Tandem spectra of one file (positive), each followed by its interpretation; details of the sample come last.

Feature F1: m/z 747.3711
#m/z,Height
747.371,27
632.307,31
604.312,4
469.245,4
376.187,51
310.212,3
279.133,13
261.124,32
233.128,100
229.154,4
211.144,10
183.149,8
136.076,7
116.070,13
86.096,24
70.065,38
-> Likely formula C39H50N6O9 ([M+H]+, ion C39H51N6O9+). (p = 0.98). Retention time: 6.9 min.
Candidates for C39H50N6O9 [M+H]+, with the chance of each: CC(C)CC(NC(=O)C(Cc1ccccc1)NC(=O)C1CCC(=O)N1)C(=O)N1CCCC1C(=O)NC(Cc1ccc(O)cc1)C(=O)N1CCCC1C(=O)O (in silico): 16% | other: 84%
Assigned peaks: 70.065 C4H8N+ | 86.096 C5H12N+ | 116.070 C5H10NO2+ | 136.076 C8H10NO+ | 211.144 C11H19N2O2+ | 233.128 C13H17N2O2+ | 261.124 C14H17N2O3+ | 632.307 C34H42N5O7+ (C5H9NO2 lost) | 747.371 C39H51N6O9+ precursor

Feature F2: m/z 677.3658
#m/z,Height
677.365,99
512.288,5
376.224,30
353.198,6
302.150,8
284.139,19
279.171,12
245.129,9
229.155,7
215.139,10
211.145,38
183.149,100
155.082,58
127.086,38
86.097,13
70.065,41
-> Likely formula C36H48N6O7 ([M+H]+, ion C36H49N6O7+). (p = 0.90). Retention time: 6.9 min.
Candidates for C36H48N6O7 [M+H]+, with the chance of each: CC(C)CC(NC(=O)C1CCCN1C(=O)C(Cc1ccccc1)NC(=O)C1CCCN1C(=O)CN)C(=O)NC(Cc1ccccc1)C(=O)O (in silico): 11% | CCC(C)C(NC(=O)C1CCCN1C(=O)C(Cc1ccccc1)NC(=O)C1CCCN1C(=O)CN)C(=O)NC(Cc1ccccc1)C(=O)O (in silico): 5% | other: 84%
Assigned peaks: 70.065 C4H8N+ | 86.097 C5H12N+ | 127.086 C6H11N2O+ | 155.082 C7H11N2O2+ | 211.145 C11H19N2O2+ | 215.139 C10H19N2O3+ | 229.155 C11H21N2O3+ | 245.129 C14H17N2O2+ | 279.171 C15H23N2O3+ | 284.139 C16H18N3O2+ | 677.365 C36H49N6O7+ precursor

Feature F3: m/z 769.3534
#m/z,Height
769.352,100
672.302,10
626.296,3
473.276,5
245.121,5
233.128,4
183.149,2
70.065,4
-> Likely formula C39H50N6O9 ([M+Na]+, ion C39H50N6NaO9+). This ion alone may not settle the call. (p = 0.92). Retention time: 7.0 min.
Assigned peaks: 70.065 C4H8N+ | 769.352 C39H50N6NaO9+ precursor

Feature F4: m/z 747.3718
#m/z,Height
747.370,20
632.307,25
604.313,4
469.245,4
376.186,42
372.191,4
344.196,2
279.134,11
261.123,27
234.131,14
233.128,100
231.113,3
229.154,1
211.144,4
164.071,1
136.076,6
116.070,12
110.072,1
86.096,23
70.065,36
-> Likely formula C39H50N6O9 ([M+H]+, ion C39H51N6O9+). Likely class: Polypeptides. (p = 0.99). Retention time: 7.1 min.
Candidates for C39H50N6O9 [M+H]+, with the chance of each: CC(C)CC(NC(=O)C(Cc1ccccc1)NC(=O)C1CCC(=O)N1)C(=O)N1CCCC1C(=O)NC(Cc1ccc(O)cc1)C(=O)N1CCCC1C(=O)O (in silico): 16% | other: 84%
Assigned peaks: 70.065 C4H8N+ | 86.096 C5H12N+ | 116.070 C5H10NO2+ | 136.076 C8H10NO+ | 233.128 C13H17N2O2+ | 261.123 C14H17N2O3+ | 632.307 C34H42N5O7+ (C5H9NO2 lost) | 747.370 C39H51N6O9+ precursor

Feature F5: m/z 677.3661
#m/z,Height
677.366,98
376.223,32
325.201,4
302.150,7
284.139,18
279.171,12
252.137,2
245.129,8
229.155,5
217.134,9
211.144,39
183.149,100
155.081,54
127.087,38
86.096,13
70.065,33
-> Likely formula C36H48N6O7 ([M+H]+, ion C36H49N6O7+). (p = 0.91). Retention time: 6.9 min.
Candidates for C36H48N6O7 [M+H]+, with the chance of each: CC(C)CC(NC(=O)C1CCCN1C(=O)C(Cc1ccccc1)NC(=O)C1CCCN1C(=O)CN)C(=O)NC(Cc1ccccc1)C(=O)O (in silico): 11% | CCC(C)C(NC(=O)C1CCCN1C(=O)C(Cc1ccccc1)NC(=O)C1CCCN1C(=O)CN)C(=O)NC(Cc1ccccc1)C(=O)O (in silico): 5% | other: 84%
Assigned peaks: 70.065 C4H8N+ | 86.096 C5H12N+ | 127.087 C6H11N2O+ | 155.081 C7H11N2O2+ | 211.144 C11H19N2O2+ | 217.134 C13H17N2O+ | 229.155 C11H21N2O3+ | 245.129 C14H17N2O2+ | 279.171 C15H23N2O3+ | 284.139 C16H18N3O2+ | 677.366 C36H49N6O7+ precursor

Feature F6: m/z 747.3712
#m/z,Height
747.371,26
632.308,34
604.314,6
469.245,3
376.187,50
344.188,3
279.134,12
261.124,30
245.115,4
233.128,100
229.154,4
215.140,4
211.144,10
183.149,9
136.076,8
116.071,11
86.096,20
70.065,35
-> Likely formula C39H50N6O9 ([M+H]+, ion C39H51N6O9+). Likely class: Polypeptides. (p = 0.98). Retention time: 6.8 min.
Candidates for C39H50N6O9 [M+H]+, with the chance of each: CC(C)CC(NC(=O)C(Cc1ccccc1)NC(=O)C1CCC(=O)N1)C(=O)N1CCCC1C(=O)NC(Cc1ccc(O)cc1)C(=O)N1CCCC1C(=O)O (in silico): 16% | other: 84%
Assigned peaks: 70.065 C4H8N+ | 86.096 C5H12N+ | 116.071 C5H10NO2+ | 136.076 C8H10NO+ | 211.144 C11H19N2O2+ | 233.128 C13H17N2O2+ | 261.124 C14H17N2O3+ | 632.308 C34H42N5O7+ (C5H9NO2 lost) | 747.371 C39H51N6O9+ precursor

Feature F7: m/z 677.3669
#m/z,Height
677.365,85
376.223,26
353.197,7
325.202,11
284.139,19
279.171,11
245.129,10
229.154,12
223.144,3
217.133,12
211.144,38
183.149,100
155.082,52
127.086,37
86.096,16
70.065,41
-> Likely formula C36H48N6O7 ([M+H]+, ion C36H49N6O7+). (p = 0.91). Retention time: 6.8 min.
Candidates for C36H48N6O7 [M+H]+, with the chance of each: CC(C)CC(NC(=O)C1CCCN1C(=O)C(Cc1ccccc1)NC(=O)C1CCCN1C(=O)CN)C(=O)NC(Cc1ccccc1)C(=O)O (in silico): 11% | CCC(C)C(NC(=O)C1CCCN1C(=O)C(Cc1ccccc1)NC(=O)C1CCCN1C(=O)CN)C(=O)NC(Cc1ccccc1)C(=O)O (in silico): 5% | other: 84%
Assigned peaks: 70.065 C4H8N+ | 86.096 C5H12N+ | 127.086 C6H11N2O+ | 155.082 C7H11N2O2+ | 211.144 C11H19N2O2+ | 217.133 C13H17N2O+ | 229.154 C11H21N2O3+ | 245.129 C14H17N2O2+ | 284.139 C16H18N3O2+ | 677.365 C36H49N6O7+ precursor

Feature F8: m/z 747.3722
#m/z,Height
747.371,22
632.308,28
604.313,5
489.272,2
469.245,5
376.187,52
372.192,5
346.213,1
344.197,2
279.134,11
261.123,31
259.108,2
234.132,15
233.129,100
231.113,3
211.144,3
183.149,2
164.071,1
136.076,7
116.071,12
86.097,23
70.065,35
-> Likely formula C39H50N6O9 ([M+H]+, ion C39H51N6O9+). (p = 0.98). Retention time: 7.1 min.
Candidates for C39H50N6O9 [M+H]+, with the chance of each: CC(C)CC(NC(=O)C(Cc1ccccc1)NC(=O)C1CCC(=O)N1)C(=O)N1CCCC1C(=O)NC(Cc1ccc(O)cc1)C(=O)N1CCCC1C(=O)O (in silico): 16% | other: 84%
Assigned peaks: 70.065 C4H8N+ | 86.097 C5H12N+ | 116.071 C5H10NO2+ | 136.076 C8H10NO+ | 233.129 C13H17N2O2+ | 261.123 C14H17N2O3+ | 632.308 C34H42N5O7+ (C5H9NO2 lost) | 747.371 C39H51N6O9+ precursor

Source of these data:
Species: Burkholderia multivorans
Acquired on: impact II
Strain: CF1
Treatment: untreated control
Medium: LB
Time: 24 h
Extract: solid-phase extraction
Project: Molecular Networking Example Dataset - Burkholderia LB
